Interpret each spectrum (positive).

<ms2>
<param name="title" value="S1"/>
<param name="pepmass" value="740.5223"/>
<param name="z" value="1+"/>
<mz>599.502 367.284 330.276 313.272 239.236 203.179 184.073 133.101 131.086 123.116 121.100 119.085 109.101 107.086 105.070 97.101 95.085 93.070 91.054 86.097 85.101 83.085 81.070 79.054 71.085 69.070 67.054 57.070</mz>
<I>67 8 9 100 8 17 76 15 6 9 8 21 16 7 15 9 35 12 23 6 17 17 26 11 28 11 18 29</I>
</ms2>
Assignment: Composition C41H75NO8P+; not identified further. Likely class: Glycerophospholipids. Elutes at 19.5 min. Collision energy 30.
Assigned peaks: 599.502 C39H67O4+; 367.284 C22H39O4+; 313.272 C19H37O3+; 239.236 C16H31O+; 203.179 C15H23+; 184.073 C5H15NO4P+; 133.101 C10H13+; 131.086 C10H11+; 123.116 C9H15+; 121.100 C9H13+; 119.085 C9H11+; 109.101 C8H13+; 107.086 C8H11+; 105.070 C8H9+; 97.101 C7H13+; 95.085 C7H11+; 93.070 C7H9+; 91.054 C7H7+; 86.097 C5H12N+; 85.101 C6H13+; 83.085 C6H11+; 81.070 C6H9+; 79.054 C6H7+; 71.085 C5H11+; 69.070 C5H9+; 67.054 C5H7+; 57.070 C4H9+

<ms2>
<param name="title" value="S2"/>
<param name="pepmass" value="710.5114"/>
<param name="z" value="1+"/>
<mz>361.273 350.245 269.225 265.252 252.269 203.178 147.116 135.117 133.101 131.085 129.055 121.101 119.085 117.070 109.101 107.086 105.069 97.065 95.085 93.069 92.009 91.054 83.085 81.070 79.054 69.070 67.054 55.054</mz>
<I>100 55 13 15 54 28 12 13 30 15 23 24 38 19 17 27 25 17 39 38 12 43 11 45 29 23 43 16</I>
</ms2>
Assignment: Composition C40H73NO7P+; not identified further. Likely class: Glycerophospholipids. Elutes at 19.5 min. Collision energy 30.
Assigned peaks: 361.273 C23H37O3+; 350.245 C17H37NO4P+; 269.225 C20H29+; 265.252 C18H33O+; 252.269 C17H34N+; 203.178 C15H23+; 147.116 C11H15+; 135.117 C10H15+; 133.101 C10H13+; 131.085 C10H11+; 129.055 C6H9O3+; 121.101 C9H13+; 119.085 C9H11+; 117.070 C9H9+; 109.101 C8H13+; 107.086 C8H11+; 105.069 C8H9+; 97.065 C6H9O+; 95.085 C7H11+; 93.069 C7H9+; 91.054 C7H7+; 83.085 C6H11+; 81.070 C6H9+; 79.054 C6H7+; 69.070 C5H9+; 67.054 C5H7+; 55.054 C4H7+

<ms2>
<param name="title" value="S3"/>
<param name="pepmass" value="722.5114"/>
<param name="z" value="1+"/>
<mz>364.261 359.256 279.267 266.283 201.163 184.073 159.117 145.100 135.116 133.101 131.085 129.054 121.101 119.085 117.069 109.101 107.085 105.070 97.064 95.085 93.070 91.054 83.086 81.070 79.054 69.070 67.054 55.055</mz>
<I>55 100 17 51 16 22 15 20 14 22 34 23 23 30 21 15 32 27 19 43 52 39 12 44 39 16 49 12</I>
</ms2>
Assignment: Composition C41H73NO7P+; not identified further. Likely class: Glycerophospholipids. Elutes at 19.4 min. Collision energy 30.
Assigned peaks: 364.261 C18H39NO4P+; 359.256 C23H35O3+; 279.267 C19H35O+; 266.283 C18H36N+; 201.163 C15H21+; 184.073 C5H15NO4P+; 159.117 C12H15+; 145.100 C11H13+; 135.116 C10H15+; 133.101 C10H13+; 131.085 C10H11+; 129.054 C6H9O3+; 121.101 C9H13+; 119.085 C9H11+; 117.069 C9H9+; 109.101 C8H13+; 107.085 C8H11+; 105.070 C8H9+; 97.064 C6H9O+; 95.085 C7H11+; 93.070 C7H9+; 91.054 C7H7+; 83.086 C6H11+; 81.070 C6H9+; 79.054 C6H7+; 69.070 C5H9+; 67.054 C5H7+; 55.055 C4H7+

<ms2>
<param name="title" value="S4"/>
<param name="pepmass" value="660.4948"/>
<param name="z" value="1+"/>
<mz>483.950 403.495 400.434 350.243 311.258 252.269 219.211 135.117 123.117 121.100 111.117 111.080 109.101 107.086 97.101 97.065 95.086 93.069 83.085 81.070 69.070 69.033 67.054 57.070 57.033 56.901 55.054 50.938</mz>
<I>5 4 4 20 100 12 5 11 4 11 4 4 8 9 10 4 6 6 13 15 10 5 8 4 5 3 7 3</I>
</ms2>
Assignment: Composition C36H71NO7P+; not identified further. Likely class: Glycerophospholipids. Elutes at 19.4 min. Collision energy 30.
Assigned peaks: 311.258 C19H35O3+; 252.269 C17H34N+; 135.117 C10H15+; 123.117 C9H15+; 121.100 C9H13+; 111.117 C8H15+; 109.101 C8H13+; 107.086 C8H11+; 97.101 C7H13+; 97.065 C6H9O+; 95.086 C7H11+; 93.069 C7H9+; 83.085 C6H11+; 81.070 C6H9+; 69.070 C5H9+; 69.033 C4H5O+; 67.054 C5H7+; 57.070 C4H9+; 57.033 C3H5O+; 55.054 C4H7+

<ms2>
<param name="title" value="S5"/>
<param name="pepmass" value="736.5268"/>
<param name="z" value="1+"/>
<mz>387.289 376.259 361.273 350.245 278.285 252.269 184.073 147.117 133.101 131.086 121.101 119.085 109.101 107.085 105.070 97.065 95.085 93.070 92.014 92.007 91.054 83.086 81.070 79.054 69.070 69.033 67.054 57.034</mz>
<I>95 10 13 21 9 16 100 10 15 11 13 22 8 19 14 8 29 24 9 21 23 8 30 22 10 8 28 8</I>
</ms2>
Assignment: Level 3: PC O-34:6 | C42H74NO7P | [M+H]+. Elutes at 19.5 min. Collision energy 30.
Assigned peaks: 387.289 C25H39O3+; 376.259 C19H39NO4P+; 361.273 C23H37O3+; 350.245 C17H37NO4P+; 252.269 C17H34N+; 184.073 C5H15NO4P+; 147.117 C11H15+; 133.101 C10H13+; 131.086 C10H11+; 121.101 C9H13+; 119.085 C9H11+; 109.101 C8H13+; 107.085 C8H11+; 105.070 C8H9+; 97.065 C6H9O+; 95.085 C7H11+; 93.070 C7H9+; 91.054 C7H7+; 83.086 C6H11+; 81.070 C6H9+; 79.054 C6H7+; 69.070 C5H9+; 69.033 C4H5O+; 67.054 C5H7+; 57.034 C3H5O+

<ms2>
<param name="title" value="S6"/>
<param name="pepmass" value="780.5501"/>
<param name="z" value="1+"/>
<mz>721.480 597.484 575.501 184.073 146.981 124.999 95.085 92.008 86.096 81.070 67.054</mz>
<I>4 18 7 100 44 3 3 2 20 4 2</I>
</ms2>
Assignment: Composition C42H80NNaO8P+; not identified further. Likely class: Glycerophospholipids. Elutes at 19.4 min. Collision energy 30.
Assigned peaks: 146.981 C2H5NaO4P+; 86.096 C5H12N+

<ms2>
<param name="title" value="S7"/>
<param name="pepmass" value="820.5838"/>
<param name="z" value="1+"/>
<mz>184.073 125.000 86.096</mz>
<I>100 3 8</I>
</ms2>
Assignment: Composition C47H83NO8P+; not identified further. Likely class: Glycerophospholipids. Elutes at 19.5 min. Collision energy 30.
Assigned peaks: 184.073 C5H15NO4P+; 86.096 C5H12N+

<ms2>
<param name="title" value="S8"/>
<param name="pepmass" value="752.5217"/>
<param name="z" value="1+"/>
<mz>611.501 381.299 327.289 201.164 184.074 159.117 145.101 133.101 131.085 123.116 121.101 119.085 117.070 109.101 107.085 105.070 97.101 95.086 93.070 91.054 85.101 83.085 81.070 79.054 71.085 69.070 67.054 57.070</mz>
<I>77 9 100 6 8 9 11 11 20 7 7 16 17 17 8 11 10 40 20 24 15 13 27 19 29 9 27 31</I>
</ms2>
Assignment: Best ion formula, uncertain: C42H75NO8P+. Likely class: Glycerophospholipids. Elutes at 19.4 min. Collision energy 30.
Assigned peaks: 611.501 C40H67O4+; 381.299 C23H41O4+; 327.289 C20H39O3+; 201.164 C15H21+; 184.074 C5H15NO4P+; 159.117 C12H15+; 145.101 C11H13+; 133.101 C10H13+; 131.085 C10H11+; 123.116 C9H15+; 121.101 C9H13+; 119.085 C9H11+; 117.070 C9H9+; 109.101 C8H13+; 107.085 C8H11+; 105.070 C8H9+; 97.101 C7H13+; 95.086 C7H11+; 93.070 C7H9+; 91.054 C7H7+; 85.101 C6H13+; 83.085 C6H11+; 81.070 C6H9+; 79.054 C6H7+; 71.085 C5H11+; 69.070 C5H9+; 67.054 C5H7+; 57.070 C4H9+

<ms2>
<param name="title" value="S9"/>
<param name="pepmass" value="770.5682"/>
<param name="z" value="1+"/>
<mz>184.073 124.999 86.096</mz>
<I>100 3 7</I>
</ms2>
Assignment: Composition C43H81NO8P+; not identified further. Likely class: Glycerophospholipids. Elutes at 19.5 min. Collision energy 30.
Assigned peaks: 184.073 C5H15NO4P+; 86.096 C5H12N+

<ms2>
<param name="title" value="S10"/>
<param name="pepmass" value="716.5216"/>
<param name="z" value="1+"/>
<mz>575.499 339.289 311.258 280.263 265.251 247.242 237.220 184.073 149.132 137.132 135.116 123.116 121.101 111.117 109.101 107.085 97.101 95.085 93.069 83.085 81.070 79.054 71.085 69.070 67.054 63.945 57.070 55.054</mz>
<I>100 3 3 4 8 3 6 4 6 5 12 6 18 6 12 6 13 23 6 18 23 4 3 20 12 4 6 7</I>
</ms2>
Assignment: PE 34:2, C39H74NO8P, [M+H]+; phosphatidylethanolamine by its class-specific fragments. Elutes at 19.5 min. Collision energy 30.
Assigned peaks: 265.251 C18H33O+; 237.220 C16H29O+; 149.132 C11H17+; 137.132 C10H17+; 135.116 C10H15+; 123.116 C9H15+; 121.101 C9H13+; 111.117 C8H15+; 109.101 C8H13+; 107.085 C8H11+; 97.101 C7H13+; 95.085 C7H11+; 93.069 C7H9+; 83.085 C6H11+; 81.070 C6H9+; 69.070 C5H9+; 67.054 C5H7+; 57.070 C4H9+; 55.054 C4H7+

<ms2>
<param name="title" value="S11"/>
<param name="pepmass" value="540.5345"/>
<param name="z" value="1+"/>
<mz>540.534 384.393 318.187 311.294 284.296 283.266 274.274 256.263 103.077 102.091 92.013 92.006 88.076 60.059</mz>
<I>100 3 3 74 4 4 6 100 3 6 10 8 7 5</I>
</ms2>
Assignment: Composition C34H70NO3+; not identified further. Elutes at 19.5 min. Collision energy 30.
Assigned peaks: 540.534 precursor; 311.294 C20H39O2+; 274.274 C16H36NO2+; 256.263 C16H34NO+; 102.091 C5H12NO+; 88.076 C4H10NO+

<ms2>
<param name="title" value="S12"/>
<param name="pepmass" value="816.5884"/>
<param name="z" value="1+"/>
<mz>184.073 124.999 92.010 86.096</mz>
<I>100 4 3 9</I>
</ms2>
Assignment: [M+H]+ of PC O-40:8, C48H82NO7P (rule-based lipid annotation). Elutes at 19.4 min. Collision energy 30.
Assigned peaks: 184.073 C5H15NO4P+; 86.096 C5H12N+

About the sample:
Species: Mus musculus
Mass spectrometer: Thermo Q Exactive Orbitrap
This injection: strain: 3T3-L1; treatment: odd-chain fatty acid mix (FA 15:0, FA 17:0); dose: 100 uM; material: differentiated adipocytes (cultured cells); genotype: wild type; time: 96 h
Project: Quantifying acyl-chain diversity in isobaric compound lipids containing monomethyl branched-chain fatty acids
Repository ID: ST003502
